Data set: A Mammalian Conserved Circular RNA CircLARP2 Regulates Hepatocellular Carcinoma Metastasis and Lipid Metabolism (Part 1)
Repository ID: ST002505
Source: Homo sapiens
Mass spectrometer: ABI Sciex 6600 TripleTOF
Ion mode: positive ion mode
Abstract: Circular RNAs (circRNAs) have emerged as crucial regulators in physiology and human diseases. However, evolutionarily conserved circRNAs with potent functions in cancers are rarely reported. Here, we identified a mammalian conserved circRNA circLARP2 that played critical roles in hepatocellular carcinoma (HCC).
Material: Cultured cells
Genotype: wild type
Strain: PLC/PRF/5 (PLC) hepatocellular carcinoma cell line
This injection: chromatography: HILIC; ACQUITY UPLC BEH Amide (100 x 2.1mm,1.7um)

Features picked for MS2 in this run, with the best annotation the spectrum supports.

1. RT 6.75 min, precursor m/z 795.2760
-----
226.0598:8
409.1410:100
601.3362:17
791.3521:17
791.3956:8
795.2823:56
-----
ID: Ion formula C26H54N4NaO18P2+; adduct and structure open. This ion alone may not settle the call.

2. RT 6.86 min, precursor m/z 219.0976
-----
41.0389:4 "C3H5+ (loss of C5H10N2O5)"
44.0503:26 "C2H6N+ (loss of C6H9NO5)"
56.0477:4
82.0606:4
82.0657:3 "C5H8N+ (loss of C3H7NO5)"
84.0430:100 "C4H6NO+ (loss of C4H9NO4)"
90.0547:4 "C3H8NO2+ (loss of C5H7NO3)"
110.0597:4 "C6H8NO+ (loss of C2H7NO4)"
128.0744:6
130.0459:4
156.0670:25
-----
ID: Neutral formula C8H14N2O5 ([M+H]+); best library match Gamma-Glutamylalanine, SMILES CC(NC(=O)CCC(N)C(=O)O)C(=O)O.

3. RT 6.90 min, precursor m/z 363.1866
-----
60.0469:23
70.0657:9 "C4H8N+"
84.0804:78 "C5H10N+"
98.0609:9 "C5H8NO+"
102.0527:9
129.1022:100 "C6H13N2O+"
130.0444:9
130.0845:53
131.0446:14 "C4H7N2O3+"
147.1111:49 "C6H15N2O2+"
177.0409:9 "C7H5N4O2+ (loss of C7H22O5)"
199.0709:9 "C8H11N2O4+ (loss of C6H16N2O3)"
199.1086:14 "C9H15N2O3+ (loss of C5H12N2O4)"
216.1356:19
234.1448:44 "C9H20N3O4+ (loss of C5H7NO3)"
267.1416:9
267.1554:9 "C10H23N2O6+ (loss of C4H4N2O)"
268.1347:36
309.1605:9
327.1604:14
345.1838:23
363.1895:23 "C14H27N4O7+ precursor"
-----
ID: Ion C14H27N4O7+, likely [M+H]+ of C14H26N4O7; structure open.

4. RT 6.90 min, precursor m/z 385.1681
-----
70.0598:5
88.0207:11
99.0430:5 "C5H7O2+"
116.0659:5
128.0331:16 "C5H6NO3+"
134.0229:16 "C7H4NO2+"
136.0608:28 "C4H10NO4+"
136.0739:11
151.0780:5
151.0884:5
169.0941:5
170.0383:5
191.0366:5
195.0703:11 "C4H11N4O5+ (loss of C10H15NaO2)"
209.0548:5 "C9H9N2O4+ (loss of C5H17N2NaO3)"
239.0556:11 "C11H11O6+ (loss of C3H15N4NaO)"
257.0751:100
367.1557:11 "C14H24N4NaO6+ (loss of H2O)"
368.1311:11
377.0467:11
377.0658:11
385.1667:33 "C14H26N4NaO7+ precursor"
-----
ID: Ion C14H26N4NaO7+, likely [M+Na]+ of C14H26N4O7; structure open. This ion alone may not settle the call.

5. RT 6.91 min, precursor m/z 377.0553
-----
98.0206:2 "C2H5NNaO2+"
113.9981:2 "C2H5NNaOS+"
152.0312:8
154.0355:2
167.0428:18
168.0505:2
168.0669:2
199.0114:8
199.9959:2
200.0356:3
201.0246:22
230.9861:3
231.9888:3
233.0044:36 "C7H9N2O3S2+ (loss of C3H9N2NaO3)"
257.0075:13
274.0251:18
275.0216:10
303.0046:3 "C8H12N2NaO5S2+ (loss of C2H6N2O)"
320.0320:39 "C8H15N3NaO5S2+ (loss of C2H3NO)"
330.0184:2 "C9H13N3NaO5S2+ (loss of CH5NO)"
331.0454:2
377.0549:100 "C10H18N4NaO6S2+ precursor"
-----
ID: Ion C10H18N4NaO6S2+, likely [M+Na]+ of C10H18N4O6S2; structure open. Likely class: Carboxylic acids and derivatives.
Ranked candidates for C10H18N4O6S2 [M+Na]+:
- Cys-Gly disulfide, NC(CSSCC(N)C(=O)NCC(=O)O)C(=O)NCC(=O)O, p=0.47
- NCC(=O)NC(CSSCC(NC(=O)CN)C(=O)O)C(=O)O, p=0.06
- NCC(=O)NC(CSSCC(N)C(=O)NCC(=O)O)C(=O)O, p=0.04
- other, p=0.43

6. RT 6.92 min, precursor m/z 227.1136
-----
83.0617:5
93.0462:5
95.0590:17 "C5H7N2+ (loss of C4H8N2O3)"
110.0701:100 "C5H8N3+ histidine immonium"
122.0685:16
146.0682:2
152.0780:2
156.0758:12 "C6H10N3O2+ (loss of C3H5NO)"
164.0775:8
181.1063:2 "C8H13N4O+ (loss of CH2O2)"
-----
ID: [M+H]+ of Carnosine (C9H14N4O3); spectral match. [nH]1cncc1CC(N=C(O)CCN)C(=O)O. Belongs to Organic acids and derivatives > Peptidomimetics.

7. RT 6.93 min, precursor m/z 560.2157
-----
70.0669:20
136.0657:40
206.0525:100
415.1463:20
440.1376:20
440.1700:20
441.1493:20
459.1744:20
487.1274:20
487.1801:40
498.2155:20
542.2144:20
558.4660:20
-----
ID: No confident match or formula.

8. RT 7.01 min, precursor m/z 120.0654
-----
41.0380:5 "C3H5+ (loss of CH5NO3)"
56.0487:100 "C3H6N+ (loss of CH2O2 + H2O)"
57.0345:16 "C3H5O+ (loss of CH5NO2)"
58.0664:21 "C3H8N+ (loss of CH2O3)"
74.0591:16 "C3H8NO+ (loss of CH2O2)"
-----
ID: Ion C4H10NO3+, likely [M+H]+ of C4H9NO3; structure open. Likely class: Carboxylic acids and derivatives.
Ranked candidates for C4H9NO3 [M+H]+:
- threonine, CC(O)C(N)C(=O)O, p=0.31
- N-(1,1-dihydroxypropan-2-yl)formamide, CC(NC=O)C(O)O, p=0.04
- N-(1,2-dihydroxypropyl)formamide, CC(O)C(O)NC=O, p=0.03
- other, p=0.62

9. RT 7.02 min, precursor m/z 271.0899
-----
88.0391:33 "C3H6NO2+ (loss of C6H10NNaO4)"
124.0293:33
124.0356:67 "C4H7NNaO2+ (loss of C5H9NO4)"
142.0389:33
142.0523:100
152.0294:67
194.0881:33
209.0546:67
-----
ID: Ion C9H16N2NaO6+, likely [M+Na]+ of C9H16N2O6; structure open. Likely class: Carboxylic acids and derivatives.
Ranked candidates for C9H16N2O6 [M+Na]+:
- gamma-glutamylthreonine, CC(O)C(NC(=O)CCC(N)C(=O)O)C(=O)O, p=0.17
- Glu-Thr, CC(O)C(NC(=O)C(N)CCC(=O)O)C(=O)O, p=0.04
- other, p=0.79

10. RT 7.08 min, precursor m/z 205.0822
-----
41.0398:3 "C3H5+ (loss of C4H8N2O5)"
56.0487:6 "C3H6N+ (loss of C4H7NO5)"
68.0502:3 "C4H6N+ (loss of C3H7NO5)"
76.0409:5
84.0430:100 "C4H6NO+ (loss of C3H7NO4)"
96.0439:3 "C5H6NO+ (loss of C2H7NO4)"
114.0565:5
130.0475:4
142.0507:11 "C6H8NO3+ (loss of CH5NO2)"
-----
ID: Glutamylglycine, C7H12N2O5, [M+H]+, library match (level 2). SMILES NC(CCC(=O)NCC(=O)O)C(=O)O No standard was run, so an isomer is possible. Compound class: Organic acids and derivatives > Carboxylic acids and derivatives.

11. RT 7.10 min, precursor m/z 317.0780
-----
46.0650:33 "C2H8N+"
70.0680:33
115.0838:33
124.0355:33 "C4H7NNaO2+ (loss of C6H11NO4S)"
136.0689:33
139.0254:33
143.0153:33 "C6H7O2S+ (loss of C4H11N2NaO4)"
151.0503:33
152.0328:100
158.0975:67
175.1089:33
175.1313:33
188.0262:33
188.0378:33 "C7H10NO3S+ (loss of C3H8NNaO3)"
208.0521:67
208.0622:33 "C7H14NO4S+ (loss of C3H4NNaO2)"
226.0471:33
229.1464:33
235.0701:100
246.1621:67
253.0733:33 "C9H17O6S+ (loss of CHN2Na)"
299.0716:33
-----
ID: Ion C10H18N2NaO6S+, likely [M+Na]+ of C10H18N2O6S; structure open. This ion alone may not settle the call.

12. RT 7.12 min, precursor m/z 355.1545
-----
58.0665:60
76.0189:40
85.0366:40
97.0256:40
104.1071:20 "C5H14NO+"
112.0351:20
130.0524:60
131.0511:60
136.0608:80 "C5H6N5+"
162.0123:20 "C7H4N3S+ (loss of C7H19N3O3)"
163.0477:40
177.0352:100
177.0483:20 "C9H9N2S+ (loss of C5H14N4O3)"
179.0434:40
179.0565:20 "C7H7N4O2+ (loss of C7H16N2OS)"
195.9899:20
227.0540:20
235.0057:20
250.0735:20 "C10H12N5OS+ (loss of C4H11NO2)"
250.0913:60
-----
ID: Ion formula C14H23N6O3S+; adduct and structure open.
Ranked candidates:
- S-Adenosylmethioninamine, C[S+](CCCN)CC1OC(n2cnc3c(N)ncnc32)C(O)C1O as [M]+, p=0.30
- C[S+](CCCN)CC1OC(n2cnc3c(N)ncnc32)C(O)C1[O-] as [M+H]+, p=0.04
- other, p=0.66
